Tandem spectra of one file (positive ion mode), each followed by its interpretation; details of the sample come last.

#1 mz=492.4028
95.0859 = 10% (C7H11+)
109.1007 = 15% (C8H13+)
119.0831 = 8%
121.1015 = 12%
123.1166 = 10%
135.1153 = 9%
137.1318 = 7% (C10H17+)
147.1182 = 10%
149.1319 = 8%
159.1149 = 11%
161.1305 = 12%
173.1319 = 10% (C13H17+)
175.1478 = 11%
176.1525 = 7%
179.1411 = 7% (C12H19O+)
187.1471 = 11% (C14H19+)
189.1649 = 9% (C14H21+)
191.1771 = 16% (C14H23+)
201.1611 = 7% (C15H21+)
203.1753 = 13%
215.1755 = 9%
229.1942 = 14% (C17H25+)
247.2039 = 10% (C17H27O+)
421.3428 = 7% (C30H45O+)
422.3470 = 7%
423.3598 = 10%
439.3564 = 28% (C30H47O2+)
440.3607 = 35%
441.3619 = 15%
456.3557 = 21%
457.3634 = 100% (C30H49O3+)
458.3681 = 18%
474.3664 = 10%
474.3718 = 10%
475.3753 = 10% (C30H51O4+)
492.4043 = 15% (C30H54NO4+ (precursor))
Which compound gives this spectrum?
C30H54NO4+; most likely C30H50O4 as [M+NH4]+. No structure assigned. RT 591 s.

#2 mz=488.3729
95.0863 = 6% (C7H11+)
107.0858 = 5% (C8H11+)
109.1003 = 4% (C8H13+)
119.0845 = 7% (C9H11+)
121.1018 = 4%
123.1170 = 8%
133.0992 = 6%
135.1164 = 6%
147.1164 = 7%
161.0952 = 4% (C11H13O+)
161.1305 = 5%
165.1265 = 9% (C11H17O+)
187.1447 = 5%
189.1635 = 6% (C14H21+)
291.2256 = 6%
319.2209 = 8%
331.2269 = 14% (C21H31O3+)
395.2952 = 8% (C27H39O2+)
413.3017 = 5% (C27H41O3+)
419.3248 = 4%
435.3251 = 7% (C30H43O2+)
435.3571 = 7%
436.3214 = 5% (C29H42NO2+)
437.3393 = 7%
439.3542 = 5%
453.3321 = 38% (C30H45O3+)
454.3344 = 8%
470.3751 = 7%
471.3457 = 100% (C30H47O4+)
472.3481 = 22%
488.3741 = 37% (C30H50NO4+ (precursor))
What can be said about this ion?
C30H50NO4+; most likely C30H46O4 as [M+NH4]+. No structure assigned. RT 650 s.

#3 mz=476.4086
109.1016 = 11% (C8H13+)
123.1180 = 6%
127.1119 = 11% (C8H15O+)
135.1174 = 7%
149.1328 = 6%
161.1304 = 5%
163.1476 = 6%
177.1634 = 8% (C13H21+)
179.1423 = 5% (C12H19O+)
187.1487 = 9% (C14H19+)
189.1631 = 6% (C14H21+)
191.1789 = 11% (C14H23+)
203.1793 = 8% (C15H23+)
215.1789 = 9% (C16H23+)
217.1934 = 5% (C16H25+)
227.1781 = 5% (C17H23+)
229.1945 = 39% (C17H25+)
233.1904 = 9% (C16H25O+)
241.1938 = 16% (C18H25+)
245.1898 = 10% (C17H25O+)
247.2054 = 64% (C17H27O+)
248.2099 = 5%
259.2049 = 33% (C18H27O+)
273.2186 = 7% (C19H29O+)
301.2542 = 5% (C21H33O+)
315.2663 = 5% (C22H35O+)
369.3139 = 7%
401.3383 = 5% (C27H45O2+)
405.3491 = 7% (C30H45+)
423.3614 = 67% (C30H47O+)
424.3646 = 13%
441.3702 = 100% (C30H49O2+)
442.3748 = 17%
458.3743 = 9%
459.3810 = 30% (C30H51O3+)
476.4066 = 24% (C30H54NO3+ (precursor))
Which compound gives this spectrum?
The ion is C30H54NO3+. RT 629 s.

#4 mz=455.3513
95.0854 = 4% (C7H11+)
107.0868 = 3% (C8H11+)
109.1011 = 5% (C8H13+)
119.0846 = 4% (C9H11+)
121.0996 = 5%
123.1160 = 4%
133.1010 = 4%
135.1164 = 6%
147.1152 = 4%
149.1304 = 3%
159.1169 = 5%
161.1325 = 6%
173.1300 = 3%
175.1474 = 5%
177.1633 = 3% (C13H21+)
187.1470 = 8% (C14H19+)
189.1617 = 5% (C14H21+)
191.1436 = 3% (C13H19O+)
199.1482 = 6% (C15H19+)
201.1624 = 6% (C15H21+)
203.1767 = 3% (C15H23+)
205.1589 = 6% (C14H21O+)
215.1816 = 3%
217.1607 = 4% (C15H21O+)
229.1934 = 4% (C17H25+)
235.1679 = 5% (C15H23O2+)
259.2038 = 4% (C18H27O+)
379.2982 = 3% (C27H39O+)
395.2955 = 4% (C27H39O2+)
397.3081 = 13% (C27H41O2+)
409.3457 = 4% (C29H45O+)
413.3020 = 5% (C27H41O3+)
421.3437 = 4%
437.3393 = 31% (C30H45O2+)
438.3415 = 7%
455.3505 = 100% (C30H47O3+ (precursor))
Which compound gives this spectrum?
The ion is C30H47O3+. RT 540 s.

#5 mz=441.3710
107.0862 = 7% (C8H11+)
109.1003 = 6% (C8H13+)
121.1014 = 6%
123.1175 = 7%
133.1005 = 5%
135.1159 = 5%
137.1312 = 5% (C10H17+)
145.1014 = 5% (C11H13+)
147.1165 = 9%
149.1309 = 12%
159.1150 = 7%
161.1302 = 5%
163.1487 = 6%
173.1331 = 6% (C13H17+)
175.1490 = 6%
177.1617 = 6% (C13H21+)
189.1282 = 5% (C13H17O+)
189.1639 = 5% (C14H21+)
191.1413 = 5% (C13H19O+)
191.1796 = 11% (C14H23+)
201.1657 = 5% (C15H21+)
203.1789 = 7% (C15H23+)
205.1940 = 6% (C15H25+)
215.1749 = 5%
217.1933 = 4% (C16H25+)
219.1748 = 5% (C15H23O+)
219.2092 = 6% (C16H27+)
229.1958 = 6% (C17H25+)
241.1953 = 5% (C18H25+)
247.2041 = 6% (C17H27O+)
259.2073 = 5% (C18H27O+)
299.2347 = 7% (C21H31O+)
405.3434 = 4%
423.3609 = 33% (C30H47O+)
424.3589 = 15%
441.3701 = 100% (C30H49O2+ (precursor))
Best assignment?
The ion is C30H49O2+. May be an in-source fragment of scan 3. RT 631 s.

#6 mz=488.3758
95.0846 = 8% (C7H11+)
107.0855 = 6% (C8H11+)
109.1006 = 7% (C8H13+)
119.0847 = 11% (C9H11+)
121.1002 = 8%
123.1174 = 4%
133.1010 = 6%
135.1157 = 6%
137.1323 = 5% (C10H17+)
147.1165 = 5%
149.1308 = 6%
161.1308 = 8%
163.1474 = 8%
165.1278 = 11% (C11H17O+)
173.1316 = 5% (C13H17+)
175.1476 = 6%
179.1058 = 7% (C11H15O2+)
187.1488 = 8% (C14H19+)
189.1626 = 4% (C14H21+)
201.1637 = 5% (C15H21+)
203.1793 = 5% (C15H23+)
207.1377 = 5% (C13H19O2+)
215.1792 = 5% (C16H23+)
221.1540 = 5% (C14H21O2+)
273.2193 = 5% (C19H29O+)
291.2305 = 8% (C19H31O2+)
319.2260 = 16% (C20H31O3+)
325.2883 = 7% (C24H37+)
435.3252 = 13% (C30H43O2+)
437.3399 = 34%
438.3433 = 6%
453.3347 = 100% (C30H45O3+)
454.3390 = 20%
471.3462 = 80% (C30H47O4+)
472.3499 = 16%
488.3788 = 44%
Identity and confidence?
C30H50NO4+; most likely C30H46O4 as [M+NH4]+. No structure assigned. RT 623 s.

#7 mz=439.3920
83.0853 = 6% (C6H11+)
95.0853 = 6% (C7H11+)
109.1011 = 7% (C8H13+)
113.0950 = 5% (C7H13O+)
119.0841 = 4% (C9H11+)
121.1004 = 6%
123.1156 = 9%
125.1314 = 4% (C9H17+)
135.1161 = 6%
137.1331 = 8% (C10H17+)
141.1253 = 5% (C9H17O+)
147.1148 = 6%
149.1310 = 7%
161.1317 = 5%
163.1495 = 5%
175.1467 = 7%
187.1474 = 5% (C14H19+)
189.1630 = 7% (C14H21+)
191.1790 = 15% (C14H23+)
203.1790 = 9% (C15H23+)
205.1948 = 9% (C15H25+)
215.1798 = 6% (C16H23+)
217.1938 = 6% (C16H25+)
227.1782 = 5% (C17H23+)
229.1942 = 21% (C17H25+)
235.2024 = 5% (C16H27O+)
241.1954 = 11% (C18H25+)
245.1877 = 4% (C17H25O+)
247.2052 = 37% (C17H27O+)
248.2112 = 4%
259.2048 = 30% (C18H27O+)
273.2188 = 4% (C19H29O+)
297.2570 = 15% (C22H33+)
315.2671 = 13% (C22H35O+)
421.3754 = 12%
439.3914 = 100% (C31H51O+ (precursor))
Best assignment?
Best ion formula, uncertain: C31H51O+. RT 640 s.

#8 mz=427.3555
107.0842 = 4% (C8H11+)
109.0995 = 7% (C8H13+)
121.0982 = 3%
123.1165 = 6%
133.1010 = 4%
135.1177 = 6%
145.1002 = 5% (C11H13+)
147.1173 = 9%
148.1183 = 4%
149.1322 = 6%
159.1183 = 8%
161.1318 = 6%
165.1299 = 7%
171.1170 = 8% (C13H15+)
175.1483 = 4%
177.1273 = 10% (C12H17O+)
187.1471 = 5% (C14H19+)
191.1425 = 3% (C13H19O+)
191.1792 = 4% (C14H23+)
193.1208 = 4% (C12H17O2+)
195.1350 = 11%
205.1948 = 5% (C15H25+)
217.1835 = 3%
231.2037 = 4%
245.2245 = 3% (C18H29+)
285.2167 = 5%
301.2157 = 6% (C20H29O2+)
307.2455 = 5%
313.2417 = 3%
325.2547 = 4% (C23H33O+)
343.2570 = 4%
381.3504 = 4% (C28H45+)
391.3302 = 13%
409.3431 = 39% (C29H45O+)
410.3459 = 11%
427.3549 = 100% (C29H47O2+ (precursor))
Identity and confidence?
The ion is C29H47O2+. RT 603 s.
Ranked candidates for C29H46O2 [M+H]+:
- 0.04 CC(=O)C(C)CCC(C)C1CCC2(C)C3CCC4C(C)C(=O)CCC45CC35CCC12C
- 0.03 29-Norcycloartane-3,24-dione, CC(C)C(=O)CCC(C)C1CCC2(C)C3CCC4C(C)C(=O)CCC45CC35CCC12C
- 0.03 (3beta,23E)-3-Hydroxy-27-norcycloart-23-en-25-one, CC(=O)C=CCC(C)C1CCC2(C)C3CCC4C(C)(C)C(O)CCC45CC35CCC12C
- 0.90 none of these

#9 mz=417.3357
85.0650 = 7% (C5H9O+)
93.0695 = 5% (C7H9+)
95.0855 = 11% (C7H11+)
99.0814 = 5% (C6H11O+)
105.0694 = 4% (C8H9+)
107.0846 = 10% (C8H11+)
109.1009 = 11% (C8H13+)
111.0797 = 32% (C7H11O+)
119.0858 = 10% (C9H11+)
121.1003 = 10%
133.1003 = 6%
135.1158 = 11%
145.1012 = 6% (C11H13+)
147.0436 = 20% (C9H7O2+)
147.1174 = 19%
149.1324 = 9%
159.1153 = 10%
161.1306 = 13%
163.1485 = 12%
165.1280 = 20% (C11H17O+)
167.1419 = 5% (C11H19O+)
173.1312 = 6% (C13H17+)
175.1510 = 7%
177.1632 = 6% (C13H21+)
179.1418 = 17% (C12H19O+)
181.1576 = 6% (C12H21O+)
187.1496 = 4% (C14H19+)
189.1653 = 8% (C14H21+)
193.1591 = 9% (C13H21O+)
203.1801 = 10% (C15H23+)
273.2140 = 5%
381.3147 = 6% (C27H41O+)
383.3267 = 6%
398.3166 = 7%
399.3230 = 11% (C27H43O2+)
417.3364 = 100% (C27H45O3+ (precursor))
Which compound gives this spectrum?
The ion is C27H45O3+. RT 553 s.

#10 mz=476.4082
95.0858 = 9% (C7H11+)
109.1010 = 14% (C8H13+)
121.1012 = 8%
123.1167 = 7%
135.1157 = 11%
147.1165 = 6%
149.1335 = 8%
161.1318 = 7%
163.0736 = 6% (C10H11O2+)
163.1504 = 8%
173.1341 = 6% (C13H17+)
175.1468 = 10%
177.1636 = 8% (C13H21+)
187.1462 = 8% (C14H19+)
189.1647 = 12% (C14H21+)
191.1783 = 23% (C14H23+)
201.1629 = 9% (C15H21+)
203.1793 = 10% (C15H23+)
205.1930 = 7% (C15H25+)
207.1751 = 7% (C14H23O+)
215.1768 = 9% (C16H23+)
217.1954 = 9% (C16H25+)
229.1952 = 20% (C17H25+)
233.1875 = 7% (C16H25O+)
247.2037 = 35% (C17H27O+)
259.2036 = 15% (C18H27O+)
369.3133 = 9%
423.3604 = 53% (C30H47O+)
424.3615 = 11%
440.3610 = 13%
441.3709 = 100% (C30H49O2+)
442.3743 = 19%
458.3713 = 6%
459.3810 = 41% (C30H51O3+)
460.3829 = 7%
476.4080 = 20% (C30H54NO3+ (precursor))
Annotation?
The ion is C30H54NO3+. RT 604 s.

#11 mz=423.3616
95.0887 = 5%
109.1003 = 13% (C8H13+)
111.0806 = 4% (C7H11O+)
123.1143 = 3%
133.1016 = 5%
135.1156 = 6%
145.1028 = 3%
147.1187 = 5%
149.1344 = 6%
159.1164 = 6%
161.1312 = 6%
165.1609 = 4%
177.1669 = 7%
185.1264 = 4%
187.1572 = 4%
189.1635 = 6% (C14H21+)
199.1483 = 5% (C15H19+)
201.1636 = 5% (C15H21+)
203.1806 = 10% (C15H23+)
207.1710 = 4%
213.1617 = 4% (C16H21+)
215.1850 = 5%
217.1915 = 4%
227.1781 = 3% (C17H23+)
269.2261 = 8% (C20H29+)
270.2283 = 4%
271.2089 = 3%
283.2368 = 4%
285.2216 = 5% (C20H29O+)
309.2567 = 3% (C23H33+)
337.2989 = 3%
341.2810 = 5% (C24H37O+)
367.3077 = 4%
405.3492 = 18% (C30H45+)
406.3604 = 5%
423.3619 = 100% (C30H47O+ (precursor))
Annotation?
The ion is C30H47O+. RT 594 s.

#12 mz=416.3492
95.0860 = 10% (C7H11+)
109.1001 = 17% (C8H13+)
121.1014 = 13%
123.1175 = 10%
135.1174 = 15%
137.1275 = 8%
147.1175 = 13%
149.1304 = 13%
161.1323 = 11%
163.1445 = 11%
171.1145 = 8% (C13H15+)
175.1467 = 18%
177.1615 = 7% (C13H21+)
179.1436 = 20% (C12H19O+)
185.1393 = 9%
187.1492 = 12% (C14H19+)
191.1765 = 7%
201.1621 = 9% (C15H21+)
207.1734 = 7% (C14H23O+)
227.1780 = 10% (C17H23+)
229.1984 = 11%
231.2092 = 7% (C17H27+)
241.1957 = 27% (C18H25+)
245.1882 = 13% (C17H25O+)
255.2101 = 8% (C19H27+)
259.2067 = 44% (C18H27O+)
267.2129 = 9%
297.2584 = 42% (C22H33+)
315.2635 = 17%
319.2972 = 8% (C22H39O+)
363.3030 = 44% (C27H39+)
364.3098 = 15%
381.3156 = 100% (C27H41O+)
382.3200 = 19%
397.3063 = 13%
399.3234 = 67% (C27H43O2+)
What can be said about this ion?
C27H46NO2+; most likely C27H42O2 as [M+NH4]+. No structure assigned. RT 641 s.

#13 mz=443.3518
95.0850 = 7% (C7H11+)
109.0990 = 8%
113.0963 = 5% (C7H13O+)
119.0859 = 4% (C9H11+)
121.0997 = 5%
123.1164 = 5%
135.1170 = 8%
145.1022 = 5% (C11H13+)
147.1183 = 5%
149.1318 = 6%
159.1194 = 4%
161.1302 = 7%
163.1475 = 7%
165.1301 = 6%
171.1163 = 6% (C13H15+)
175.1477 = 7%
179.1431 = 7% (C12H19O+)
187.1493 = 6% (C14H19+)
189.1636 = 9% (C14H21+)
203.1781 = 5% (C15H23+)
207.1743 = 5% (C14H23O+)
215.1780 = 5% (C16H23+)
219.1751 = 5% (C15H23O+)
221.1878 = 5% (C15H25O+)
231.2118 = 10% (C17H27+)
233.1911 = 7% (C16H25O+)
243.1736 = 4% (C17H23O+)
245.1918 = 6% (C17H25O+)
311.2402 = 8%
381.3156 = 10% (C27H41O+)
407.3298 = 21% (C29H43O+)
408.3366 = 7%
424.3664 = 5%
425.3407 = 54% (C29H45O2+)
426.3388 = 7%
443.3510 = 100% (C29H47O3+ (precursor))
Identity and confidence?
The ion is C29H47O3+. RT 538 s.

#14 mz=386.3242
81.0705 = 15% (C6H9+)
83.0858 = 13% (C6H11+)
93.0702 = 11% (C7H9+)
95.0480 = 15% (C6H7O+)
95.0853 = 40% (C7H11+)
99.0798 = 22% (C6H11O+)
107.0849 = 12% (C8H11+)
109.1002 = 30% (C8H13+)
121.0998 = 26%
123.1159 = 17%
135.1154 = 23%
139.1109 = 38% (C9H15O+)
147.1167 = 20%
149.1308 = 28%
151.1472 = 24% (C11H19+)
161.1310 = 20%
163.1474 = 12%
167.1425 = 27% (C11H19O+)
175.1466 = 15%
177.1634 = 15% (C13H21+)
185.1525 = 34% (C11H21O2+)
191.1791 = 28% (C14H23+)
203.1775 = 12% (C15H23+)
207.1742 = 22% (C14H23O+)
229.1799 = 21% (C13H25O3+)
267.1916 = 13%
269.2093 = 17% (C16H29O3+)
273.2561 = 35% (C20H33+)
291.2657 = 94% (C20H35O+)
292.2682 = 12%
309.2794 = 48% (C20H37O2+)
333.2758 = 100% (C22H37O2+)
334.2776 = 17%
335.2917 = 13%
351.2864 = 92% (C22H39O3+)
352.2925 = 17%
What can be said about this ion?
C22H44NO4+; most likely C22H40O4 as [M+NH4]+. No structure assigned. RT 576 s.

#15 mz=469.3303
95.0865 = 5% (C7H11+)
107.0845 = 5% (C8H11+)
109.1001 = 5% (C8H13+)
121.1031 = 8%
123.1133 = 6%
133.1004 = 11%
135.1161 = 5%
137.1318 = 5% (C10H17+)
145.1006 = 4% (C11H13+)
147.1192 = 6%
149.0973 = 8% (C10H13O+)
149.1315 = 5%
159.1184 = 4%
161.1326 = 4%
173.1326 = 8% (C13H17+)
177.0940 = 5%
187.1457 = 5% (C14H19+)
189.1620 = 4% (C14H21+)
195.0992 = 4% (C11H15O3+)
201.1674 = 4%
203.1823 = 5%
219.1370 = 4% (C14H19O2+)
231.1724 = 4% (C16H23O+)
233.1517 = 4% (C15H21O2+)
235.1642 = 7%
238.1467 = 10%
280.1524 = 13%
327.2321 = 4% (C22H31O2+)
411.3257 = 8% (C28H43O2+)
433.3531 = 5%
435.3345 = 12%
451.3200 = 36% (C30H43O3+)
451.4004 = 4%
452.3224 = 4%
453.3364 = 25%
469.3356 = 100% (C30H45O4+ (precursor))
Annotation?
The ion is C30H45O4+. RT 584 s.

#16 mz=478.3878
83.0849 = 5% (C6H11+)
137.0591 = 47% (C8H9O2+)
155.0696 = 100% (C8H11O3+)
156.0744 = 7%
163.1483 = 5%
191.1779 = 6% (C14H23+)
289.2886 = 6% (C21H37+)
307.2985 = 25% (C21H39O+)
424.3640 = 4%
425.3710 = 14%
431.3513 = 14% (C28H47O3+)
442.3781 = 6%
443.3553 = 16% (C29H47O3+)
443.3805 = 14%
460.3798 = 19% (C29H50NO3+)
461.3621 = 60% (C29H49O4+)
462.3642 = 12%
478.3882 = 19% (C29H52NO4+ (precursor))
Best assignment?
The ion is C29H52NO4+. RT 585 s.

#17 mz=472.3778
189.1636 = 6% (C14H21+)
231.1738 = 7% (C16H23O+)
249.1846 = 11% (C16H25O2+)
315.2310 = 27% (C21H31O2+)
419.3301 = 8% (C30H43O+)
437.3403 = 27% (C30H45O2+)
438.3468 = 5%
455.3509 = 100% (C30H47O3+)
456.3541 = 19%
472.3776 = 28% (C30H50NO3+ (precursor))
What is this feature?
C30H50NO3+; most likely C30H46O3 as [M+NH4]+. No structure assigned. RT 641 s.

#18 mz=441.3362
95.0843 = 4% (C7H11+)
97.0996 = 2% (C7H13+)
107.0857 = 4% (C8H11+)
109.1017 = 7% (C8H13+)
121.0998 = 4%
133.1025 = 5%
135.1168 = 5%
147.1145 = 5%
151.1118 = 3% (C10H15O+)
159.1168 = 5%
161.1368 = 2%
163.1479 = 5%
171.1170 = 3% (C13H15+)
177.1622 = 4% (C13H21+)
189.1646 = 3% (C14H21+)
191.1783 = 6% (C14H23+)
197.1291 = 3%
203.1785 = 3% (C15H23+)
213.1618 = 3% (C16H21+)
215.1819 = 4%
225.1621 = 3% (C17H21+)
227.1754 = 2%
229.1911 = 3%
243.1722 = 3% (C17H23O+)
247.2066 = 4% (C17H27O+)
261.1857 = 4% (C17H25O2+)
303.2324 = 3% (C20H31O2+)
367.2971 = 3% (C26H39O+)
395.3289 = 4% (C28H43O+)
405.3167 = 20% (C29H41O+)
406.3192 = 6%
422.3484 = 3%
423.3247 = 48% (C29H43O2+)
424.3268 = 10%
424.3671 = 5%
441.3354 = 100% (C29H45O3+ (precursor))
Which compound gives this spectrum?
The ion is C29H45O3+. RT 611 s.

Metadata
Source given for the study: eudicotyledons
Instrument: Maxis II q-TOF
Preparation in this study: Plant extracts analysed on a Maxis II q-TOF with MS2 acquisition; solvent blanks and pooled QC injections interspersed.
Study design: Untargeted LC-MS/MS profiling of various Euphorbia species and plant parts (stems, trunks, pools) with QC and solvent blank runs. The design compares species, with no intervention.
Dataset: Various plant parts
